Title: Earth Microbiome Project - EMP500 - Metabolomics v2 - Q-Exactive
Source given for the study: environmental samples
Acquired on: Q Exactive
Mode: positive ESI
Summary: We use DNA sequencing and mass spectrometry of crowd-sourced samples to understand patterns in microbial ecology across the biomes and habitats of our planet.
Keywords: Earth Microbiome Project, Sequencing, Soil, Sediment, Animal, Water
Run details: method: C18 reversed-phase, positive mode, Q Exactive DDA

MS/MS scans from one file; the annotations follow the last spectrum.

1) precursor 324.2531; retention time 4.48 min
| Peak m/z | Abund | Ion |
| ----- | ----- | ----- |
| 324.2529 | 100 | precursor |
| 306.2426 | 59 | C19H32NO2+ |
| 288.2318 | 24 | C19H30NO+ |
| 193.1586 | 31 | C13H21O+ |
| 146.0963 | 38 | C10H12N+ |
| 127.1117 | 17 | C8H15O+ |
| 119.0856 | 13 | C9H11+ |
| 112.0756 | 28 | C6H10NO+ |
| 110.0600 | 41 | C6H8NO+ |
| 107.0856 | 13 | C8H11+ |
| 105.0698 | 59 | C8H9+ |
| 100.0758 | 10 | C5H10NO+ |
| 95.0855 | 17 | C7H11+ |
| 94.0651 | 46 | C6H8N+ |
| 93.0699 | 16 | C7H9+ |
| 91.0542 | 13 | C7H7+ |
| 82.0652 | 66 | C5H8N+ |
| 81.0700 | 22 | C6H9+ |
| 80.0496 | 44 | C5H6N+ |
| 79.0544 | 12 | C6H7+ |
| 67.0546 | 16 | C5H7+ |
| 57.0703 | 33 | C4H9+ |
2) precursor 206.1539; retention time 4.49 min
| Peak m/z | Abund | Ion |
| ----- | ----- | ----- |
| 206.1538 | 20 | precursor |
| 122.0963 | 67 | C8H12N+ |
| 105.0698 | 100 | C8H9+ |
| 85.0648 | 9 | C5H9O+ |
| 57.0703 | 12 | C4H9+ |
3) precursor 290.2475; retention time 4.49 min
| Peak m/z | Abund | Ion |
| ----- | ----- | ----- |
| 290.2479 | 100 | precursor |
| 147.1166 | 10 | C11H15+ |
| 145.1013 | 9 | C11H13+ |
| 133.1014 | 11 | C10H13+ |
| 131.0854 | 10 | C10H11+ |
| 126.0218 | 13 |  |
| 119.0854 | 14 | C9H11+ |
| 112.0759 | 11 | C6H10NO+ |
| 110.0602 | 9 | C6H8NO+ |
| 107.0857 | 9 | C8H11+ |
| 105.0699 | 29 | C8H9+ |
| 97.1013 | 11 | C7H13+ |
| 95.0855 | 11 | C7H11+ |
| 94.0651 | 16 | C6H8N+ |
| 93.0699 | 16 | C7H9+ |
| 91.0542 | 16 | C7H7+ |
| 86.0599 | 9 | C4H8NO+ |
| 83.0856 | 10 | C6H11+ |
| 81.0700 | 15 | C6H9+ |
| 69.0702 | 13 | C5H9+ |
| 67.0545 | 10 | C5H7+ |
| 55.0547 | 10 | C4H7+ |
4) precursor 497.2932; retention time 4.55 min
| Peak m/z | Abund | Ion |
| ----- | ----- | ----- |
| 417.3361 | 62 | C27H45O3+ |
| 399.3256 | 100 | C27H43O2+ |
| 381.3150 | 87 |  |
| 255.2106 | 15 | C19H27+ |
| 253.1950 | 18 | C19H25+ |
| 213.1637 | 18 | C16H21+ |
| 199.1481 | 20 | C15H19+ |
| 173.1324 | 19 | C13H17+ |
| 161.1325 | 19 | C12H17+ |
| 159.1168 | 36 | C12H15+ |
| 147.1167 | 32 | C11H15+ |
| 145.1012 | 40 | C11H13+ |
| 135.1167 | 17 | C10H15+ |
| 133.1011 | 20 | C10H13+ |
| 121.1011 | 18 | C9H13+ |
| 119.0855 | 15 | C9H11+ |
| 109.1012 | 35 | C8H13+ |
| 107.0855 | 35 | C8H11+ |
| 105.0699 | 16 | C8H9+ |
| 95.0855 | 20 | C7H11+ |
| 93.0699 | 14 | C7H9+ |
| 81.0700 | 24 | C6H9+ |
5) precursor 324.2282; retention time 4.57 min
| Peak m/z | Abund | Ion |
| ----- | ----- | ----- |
| 324.2315 | 20 | precursor |
| 278.2231 | 7 | C16H28N3O+ |
| 156.0768 | 74 | C6H10N3O2+ |
| 110.0713 | 100 | C5H8N3+ |
| 105.0699 | 4 | C8H9+ |
6) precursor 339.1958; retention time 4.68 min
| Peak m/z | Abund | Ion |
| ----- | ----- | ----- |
| 339.1957 | 100 | precursor |
| 321.2586 | 13 |  |
| 321.1849 | 33 | C22H25O2+ |
| 223.1481 | 14 | C17H19+ |
| 209.1326 | 14 | C16H17+ |
| 195.1171 | 13 | C15H15+ |
| 183.1168 | 15 | C14H15+ |
| 181.1010 | 16 | C14H13+ |
| 169.1014 | 15 | C13H13+ |
| 167.0856 | 14 | C13H11+ |
| 155.0854 | 15 | C12H11+ |
| 143.0856 | 16 | C11H11+ |
| 131.0856 | 17 | C10H11+ |
| 129.0698 | 17 | C10H9+ |
| 119.0853 | 13 | C9H11+ |
| 117.0698 | 17 | C9H9+ |
| 109.0648 | 13 | C7H9O+ |
| 105.0699 | 27 | C8H9+ |
| 93.0699 | 18 | C7H9+ |
| 91.0542 | 16 | C7H7+ |
| 81.0701 | 15 | C6H9+ |
| 79.0545 | 14 | C6H7+ |
7) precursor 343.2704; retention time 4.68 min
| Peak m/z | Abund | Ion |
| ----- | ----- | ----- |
| 343.2705 | 100 | precursor |
| 326.2443 | 13 | C17H32N3O3+ |
| 325.2167 | 17 |  |
| 284.2219 | 13 | C16H30NO3+ |
| 175.1194 | 24 | C6H15N4O2+ |
| 158.0925 | 39 | C6H12N3O2+ |
| 145.1011 | 6 | C11H13+ |
| 143.0856 | 8 | C11H11+ |
| 131.0855 | 10 | C10H11+ |
| 119.0855 | 8 | C9H11+ |
| 117.0697 | 7 | C9H9+ |
| 116.0706 | 15 | C5H10NO2+ |
| 115.0867 | 10 | C5H11N2O+ |
| 112.0870 | 10 | C5H10N3+ |
| 105.0700 | 10 | C8H9+ |
| 95.0856 | 11 | C7H11+ |
| 93.0699 | 9 | C7H9+ |
| 91.0543 | 8 | C7H7+ |
| 81.0700 | 10 | C6H9+ |
| 79.0544 | 7 | C6H7+ |
| 70.0655 | 20 | C4H8N+ |
| 67.0546 | 7 | C5H7+ |
8) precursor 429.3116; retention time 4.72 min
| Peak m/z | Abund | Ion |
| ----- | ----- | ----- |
| 429.3060 | 17 | precursor |
| 337.2523 | 6 |  |
| 283.2057 | 5 | C20H27O+ |
| 199.1482 | 7 | C15H19+ |
| 185.1324 | 5 | C14H17+ |
| 157.1012 | 6 | C12H13+ |
| 147.1127 | 16 | C6H15N2O2+ |
| 145.1012 | 6 | C11H13+ |
| 133.1011 | 6 | C10H13+ |
| 131.0855 | 8 | C10H11+ |
| 130.0863 | 35 | C6H12NO2+ |
| 129.1022 | 23 | C6H13N2O+ |
| 129.0698 | 6 | C10H9+ |
| 128.0706 | 24 | C6H10NO2+ |
| 119.0855 | 7 | C9H11+ |
| 107.0855 | 6 | C8H11+ |
| 105.0699 | 7 | C8H9+ |
| 95.0855 | 8 | C7H11+ |
| 93.0699 | 8 | C7H9+ |
| 84.0809 | 100 | C5H10N+ |
| 81.0700 | 6 | C6H9+ |
| 79.0544 | 7 | C6H7+ |
9) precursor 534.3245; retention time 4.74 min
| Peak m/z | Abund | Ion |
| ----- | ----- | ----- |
| 516.3147 | 47 | C30H46NO4S+ |
| 391.2999 | 30 | C28H39O+ |
| 335.2734 | 71 | C25H35+ |
| 281.2265 | 22 | C21H29+ |
| 262.1108 | 23 | C11H20NO4S+ |
| 255.2109 | 58 | C19H27+ |
| 253.1951 | 100 | C19H25+ |
| 227.1794 | 21 | C17H23+ |
| 213.1643 | 22 | C16H21+ |
| 161.1325 | 21 | C12H17+ |
| 159.1169 | 30 | C12H15+ |
| 147.1168 | 29 | C11H15+ |
| 145.1013 | 33 | C11H13+ |
| 143.0854 | 24 | C11H11+ |
| 135.1169 | 23 | C10H15+ |
| 133.1012 | 22 | C10H13+ |
| 126.0220 | 49 | C2H8NO3S+ |
| 121.1010 | 29 | C9H13+ |
| 109.1013 | 46 | C8H13+ |
| 107.0855 | 29 | C8H11+ |
| 105.0699 | 27 | C8H9+ |
| 95.0856 | 22 | C7H11+ |
10) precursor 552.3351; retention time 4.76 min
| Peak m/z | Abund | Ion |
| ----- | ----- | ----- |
| 516.3141 | 65 |  |
| 391.3001 | 37 | C28H39O+ |
| 335.2733 | 61 |  |
| 281.2264 | 22 | C21H29+ |
| 262.1113 | 24 |  |
| 255.2111 | 68 | C19H27+ |
| 253.1950 | 100 | C19H25+ |
| 227.1792 | 21 | C17H23+ |
| 185.1324 | 21 | C14H17+ |
| 173.1329 | 21 | C13H17+ |
| 159.1170 | 27 | C12H15+ |
| 147.1169 | 29 | C11H15+ |
| 145.1012 | 36 | C11H13+ |
| 135.1170 | 23 | C10H15+ |
| 126.0220 | 56 | C2H8NO3S+ |
| 121.1012 | 29 | C9H13+ |
| 109.1012 | 47 | C8H13+ |
| 105.0699 | 31 | C8H9+ |
| 104.1070 | 22 |  |
| 95.0857 | 23 | C7H11+ |
| 86.0966 | 27 |  |
| 81.0700 | 24 | C6H9+ |
11) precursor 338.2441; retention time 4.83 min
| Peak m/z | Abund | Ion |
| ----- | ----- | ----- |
| 338.2438 | 23 | precursor |
| 292.2384 | 6 | C17H30N3O+ |
| 156.0769 | 75 | C6H10N3O2+ |
| 110.0713 | 100 | C5H8N3+ |
12) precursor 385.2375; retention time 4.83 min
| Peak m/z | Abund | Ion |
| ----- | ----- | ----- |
| 385.2374 | 100 | precursor |
| 367.2265 | 48 |  |
| 339.1960 | 45 |  |
| 321.1845 | 49 |  |
| 169.1014 | 40 | C13H13+ |
| 145.1013 | 54 | C11H13+ |
| 143.0858 | 37 | C11H11+ |
| 133.1015 | 37 | C10H13+ |
| 131.0856 | 60 | C10H11+ |
| 129.0700 | 50 | C10H9+ |
| 119.0855 | 44 | C9H11+ |
| 117.0699 | 49 | C9H9+ |
| 109.0649 | 61 | C7H9O+ |
| 107.0857 | 38 | C8H11+ |
| 107.0492 | 48 | C7H7O+ |
| 105.0700 | 85 | C8H9+ |
| 95.0856 | 50 | C7H11+ |
| 93.0700 | 59 | C7H9+ |
| 91.0544 | 60 | C7H7+ |
| 81.0701 | 96 | C6H9+ |
| 79.0545 | 68 | C6H7+ |
| 67.0546 | 47 | C5H7+ |

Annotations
1 (324.2531): Ion formula C19H34NO3+; adduct and structure open.
2 (206.1539): Ion C13H20NO+, likely [M+H]+ of C13H19NO; structure open. Likely class: Fatty Acyls.
Ranked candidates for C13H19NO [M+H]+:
N-(2-phenylethyl)pentanamide, CCCCC(=O)NCCc1ccccc1: 19%
3-methyl-n-(2-phenylethyl)butanamide, CC(C)CC(=O)NCCc1ccccc1: 19%
2-Methylbutyric acid 2-phenylethylamide, CCC(C)C(=O)NCCc1ccccc1: 3%
other: 59%
3 (290.2475): Ion formula C19H32NO+; adduct and structure open.
4 (497.2932): Ion formula C27H45O6S+; adduct and structure open. Likely class: Steroids and steroid derivatives.
5 (324.2282): Ion C17H30N3O3+, likely [M+H]+ of C17H29N3O3; structure open. Likely class: Carboxylic acids and derivatives.
6 (339.1958): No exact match. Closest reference: Iloprost, CC#CCC(C)C(O)C=CC1C(O)CC2CC(=CCCCC(=O)O)CC21 ([M+H-2H2O]+ 325.2162), shifted by +13.9793 (+O -H2). Ion formula C22H27O3+. The formula is firmer than the structure.
7 (343.2704): C17H34N4O3, seen as [M+H]+. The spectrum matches Arg-C11:0, CCCCCCCCCCC(=O)NC(CCCNC(=N)N)C(=O)O (MSI level 2). The spectrum does not place double bonds or branches.
8 (429.3116): Level 3: related to FA 20:4 amide of lysine, with -H4 (-4.0313 Da). Likely C26H40N2O3, observed as [M+H]+. Most simply four fewer hydrogens (two more double bonds or rings), position undetermined. Treat the relationship as a lead only.
9 (534.3245): Formula only (level 4): ion C30H48NO5S+; adduct uncertain.
10 (552.3351): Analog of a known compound (CC(CCC(=O)NCCS(=O)(=O)O)C1CCC2C3CCC4CC(O)CCC4(C)C3CC(=O)C12C); mass difference +54.0470, +C4H6. That gives C30H49NO6S ([M+H]+). The formula is firmer than the structure.
11 (338.2441): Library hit: C(Cc1c[nH]cn1)(NC(=O)CCCCCCCCCCC)C(=O)O; C18H31N3O3; [M+H]+. The isomer His-C12:0 fits about as well.
12 (385.2375): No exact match. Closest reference: Canrenoic acid, CC12CCC(=O)C=C1C=CC1C2CCC2(C)C1CCC2(O)CCC(=O)O ([M+H]+ 359.2217), shifted by +26.0157 (+C2H2). So [M+H]+ of C24H32O4. The formula is firmer than the structure.
